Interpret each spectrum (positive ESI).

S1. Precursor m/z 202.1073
'73.029','999' (C3H5O2+)
'130.086','445' (C6H12NO2+ (loss of C3H4O2))
'202.107','413' (C9H16NO4+ (precursor))
'84.081','25'
'156.102','25'
-> The ion is C9H16NO4+. Likely class: Carboxylic acids and derivatives. RT 12.5 min.

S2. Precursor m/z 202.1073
'73.029','999' (C3H5O2+)
'130.086','450' (C6H12NO2+ (loss of C3H4O2))
'202.107','432' (C9H16NO4+ (precursor))
'84.081','35'
-> The ion is C9H16NO4+. Likely class: Carboxylic acids and derivatives. RT 12.4 min.

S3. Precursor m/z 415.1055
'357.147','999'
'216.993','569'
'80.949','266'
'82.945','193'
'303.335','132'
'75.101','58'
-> No annotation. RT 12.4 min.

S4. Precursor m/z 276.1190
'73.029','999' (C3H5O2+)
'276.119','876' (C10H18N3O6+ (precursor))
'90.055','198' (C3H8NO2+)
'204.098','137' (C7H14N3O4+ (loss of C3H4O2))
'72.045','135' (C3H6NO+)
-> The ion is C10H18N3O6+. RT 12.2 min.

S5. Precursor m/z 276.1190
'73.029','999' (C3H5O2+)
'276.119','857' (C10H18N3O6+ (precursor))
'90.055','122' (C3H8NO2+)
'204.099','91' (C7H14N3O4+ (loss of C3H4O2))
'72.045','70' (C3H6NO+)
'158.827','58'
'169.040','51'
'93.890','50'
'133.978','47'
-> The ion is C10H18N3O6+. RT 12.0 min.

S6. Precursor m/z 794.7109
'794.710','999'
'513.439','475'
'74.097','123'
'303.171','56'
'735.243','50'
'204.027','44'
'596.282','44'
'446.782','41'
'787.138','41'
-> Unknown. RT 12.8 min.

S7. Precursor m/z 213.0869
'73.029','999' (C3H5O2+)
'141.066','702' (C6H9N2O2+ (loss of C3H4O2))
'213.087','368' (C9H13N2O4+ (precursor))
'68.882','46'
'73.993','46'
-> The ion is C9H13N2O4+. RT 12.4 min.

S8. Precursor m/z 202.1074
'73.029','999' (C3H5O2+)
'202.107','441' (C9H16NO4+ (precursor))
'130.086','439' (C6H12NO2+ (loss of C3H4O2))
'156.102','33'
'84.081','26'
-> The ion is C9H16NO4+. RT 12.3 min.

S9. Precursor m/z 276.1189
'73.029','999' (C3H5O2+)
'276.120','799' (C10H18N3O6+ (precursor))
'72.045','163' (C3H6NO+)
'90.055','125' (C3H8NO2+)
'204.098','124' (C7H14N3O4+ (loss of C3H4O2))
'74.925','52'
'144.984','48'
'237.877','41'
-> The ion is C10H18N3O6+. RT 12.6 min.

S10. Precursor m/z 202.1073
'73.029','999' (C3H5O2+)
'130.086','437' (C6H12NO2+ (loss of C3H4O2))
'202.107','416' (C9H16NO4+ (precursor))
'84.081','23'
'156.102','22'
-> The ion is C9H16NO4+. RT 12.8 min.

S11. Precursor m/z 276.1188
'73.029','999' (C3H5O2+)
'276.119','925' (C10H18N3O6+ (precursor))
'72.045','138' (C3H6NO+)
'90.055','134' (C3H8NO2+)
'204.098','105' (C7H14N3O4+ (loss of C3H4O2))
'230.113','73' (C9H16N3O4+ (loss of CH2O2))
'187.071','55' (C7H11N2O4+ (loss of C3H7NO2))
'58.024','43'
'91.899','43'
'171.863','41'
-> The ion is C10H18N3O6+. RT 12.7 min.

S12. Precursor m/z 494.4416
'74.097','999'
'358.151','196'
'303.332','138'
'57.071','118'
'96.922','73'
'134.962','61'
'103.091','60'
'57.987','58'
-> Not annotated. RT 12.3 min.

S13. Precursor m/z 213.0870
'73.029','999' (C3H5O2+)
'141.066','625' (C6H9N2O2+ (loss of C3H4O2))
'213.087','334' (C9H13N2O4+ (precursor))
'82.014','44'
-> Ion C9H13N2O4+, likely [M+H]+ of C9H12N2O4; structure open. RT 12.1 min.

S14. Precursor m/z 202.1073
'73.029','999' (C3H5O2+)
'130.086','465' (C6H12NO2+ (loss of C3H4O2))
'202.107','423' (C9H16NO4+ (precursor))
'84.081','36'
'156.102','23'
-> The ion is C9H16NO4+. Likely class: Carboxylic acids and derivatives. RT 12.2 min.

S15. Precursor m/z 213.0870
'73.029','999' (C3H5O2+)
'141.066','735' (C6H9N2O2+ (loss of C3H4O2))
'213.086','463' (C9H13N2O4+ (precursor))
'65.053','50'
-> Ion C9H13N2O4+, likely [M+H]+ of C9H12N2O4; structure open. RT 12.8 min.

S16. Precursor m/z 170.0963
'170.096','999' (C12H12N+ (precursor))
'92.050','139' (C6H6N+ (loss of C6H6))
'93.058','117' (C6H7N+•)
'114.128','75'
-> The ion is C12H12N+. Likely class: Benzene and substituted derivatives. RT 12.5 min.

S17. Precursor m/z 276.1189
'73.029','999' (C3H5O2+)
'276.119','926' (C10H18N3O6+ (precursor))
'218.112','335'
'72.045','159' (C3H6NO+)
'90.055','143' (C3H8NO2+)
'204.098','139' (C7H14N3O4+ (loss of C3H4O2))
'187.071','63' (C7H11N2O4+ (loss of C3H7NO2))
'230.115','50' (C9H16N3O4+ (loss of CH2O2))
-> The ion is C10H18N3O6+. RT 12.3 min.

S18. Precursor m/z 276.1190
'73.029','999' (C3H5O2+)
'276.119','748' (C10H18N3O6+ (precursor))
'90.055','163' (C3H8NO2+)
'72.045','132' (C3H6NO+)
'204.099','91' (C7H14N3O4+ (loss of C3H4O2))
'120.056','45' (C6H6N3+)
'50.899','43'
-> The ion is C10H18N3O6+. RT 12.4 min.

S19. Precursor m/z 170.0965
'170.096','999' (C12H12N+ (precursor))
'93.058','121' (C6H7N+•)
'92.050','103' (C6H6N+ (loss of C6H6))
'114.128','89'
'103.850','22'
-> The ion is C12H12N+. RT 12.2 min.

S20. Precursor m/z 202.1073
'73.029','999' (C3H5O2+)
'130.086','472' (C6H12NO2+ (loss of C3H4O2))
'202.107','418' (C9H16NO4+ (precursor))
'84.081','27'
'156.102','23'
-> The ion is C9H16NO4+. Likely class: Carboxylic acids and derivatives. RT 12.1 min.

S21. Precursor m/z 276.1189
'73.029','999' (C3H5O2+)
'276.119','914' (C10H18N3O6+ (precursor))
'72.045','167' (C3H6NO+)
'90.055','152' (C3H8NO2+)
'204.099','95' (C7H14N3O4+ (loss of C3H4O2))
'117.835','56'
'134.972','53'
'258.840','52'
'136.025','49' (C3H6NO5+)
'66.885','48'
-> The ion is C10H18N3O6+. RT 12.9 min.

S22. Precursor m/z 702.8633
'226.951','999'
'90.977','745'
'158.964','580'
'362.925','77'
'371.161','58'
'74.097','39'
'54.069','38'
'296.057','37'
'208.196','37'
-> Unknown. RT 12.9 min.

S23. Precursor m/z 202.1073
'73.029','999' (C3H5O2+)
'130.086','448' (C6H12NO2+ (loss of C3H4O2))
'202.107','418' (C9H16NO4+ (precursor))
'84.081','29'
'156.102','29'
-> The ion is C9H16NO4+. Likely class: Carboxylic acids and derivatives. RT 12.8 min.

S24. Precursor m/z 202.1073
'73.029','999' (C3H5O2+)
'202.107','458' (C9H16NO4+ (precursor))
'130.086','456' (C6H12NO2+ (loss of C3H4O2))
'84.081','27'
'156.102','26'
-> The ion is C9H16NO4+. Likely class: Carboxylic acids and derivatives. RT 12.7 min.

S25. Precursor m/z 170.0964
'170.096','999' (C12H12N+ (precursor))
'92.050','125' (C6H6N+ (loss of C6H6))
'93.058','100' (C6H7N+•)
'114.128','98'
'57.046','26'
'57.070','24'
-> The ion is C12H12N+. RT 12.4 min.

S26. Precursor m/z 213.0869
'73.029','999' (C3H5O2+)
'141.066','664' (C6H9N2O2+ (loss of C3H4O2))
'213.087','422' (C9H13N2O4+ (precursor))
'94.066','48' (C6H8N+)
'109.855','42'
'71.880','38'
-> The ion is C9H13N2O4+. RT 12.5 min.

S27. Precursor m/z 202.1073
'73.029','999' (C3H5O2+)
'130.086','474' (C6H12NO2+ (loss of C3H4O2))
'202.107','411' (C9H16NO4+ (precursor))
'84.081','32'
'156.102','23'
-> The ion is C9H16NO4+. Likely class: Carboxylic acids and derivatives. RT 12.9 min.

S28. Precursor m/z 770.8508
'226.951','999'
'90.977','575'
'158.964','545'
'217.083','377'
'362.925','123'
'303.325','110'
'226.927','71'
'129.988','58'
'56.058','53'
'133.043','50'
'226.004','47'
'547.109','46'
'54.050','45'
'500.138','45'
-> Unknown. RT 12.9 min.

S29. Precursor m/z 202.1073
'73.029','999' (C3H5O2+)
'130.086','485' (C6H12NO2+ (loss of C3H4O2))
'202.107','431' (C9H16NO4+ (precursor))
'84.081','32'
'156.102','25'
-> The ion is C9H16NO4+. Likely class: Carboxylic acids and derivatives. RT 12.6 min.

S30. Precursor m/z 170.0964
'170.096','999' (C12H12N+ (precursor))
'92.050','138' (C6H6N+ (loss of C6H6))
'93.058','118' (C6H7N+•)
'114.128','80'
'57.071','22'
'151.179','20'
-> The ion is C12H12N+. RT 12.6 min.

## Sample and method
Source given for the study: environmental samples
Mass spectrometer: Q Exactive
Setting: shipboard incubation experiment
Method: LC-MS/MS positive mode, Q Exactive
Material: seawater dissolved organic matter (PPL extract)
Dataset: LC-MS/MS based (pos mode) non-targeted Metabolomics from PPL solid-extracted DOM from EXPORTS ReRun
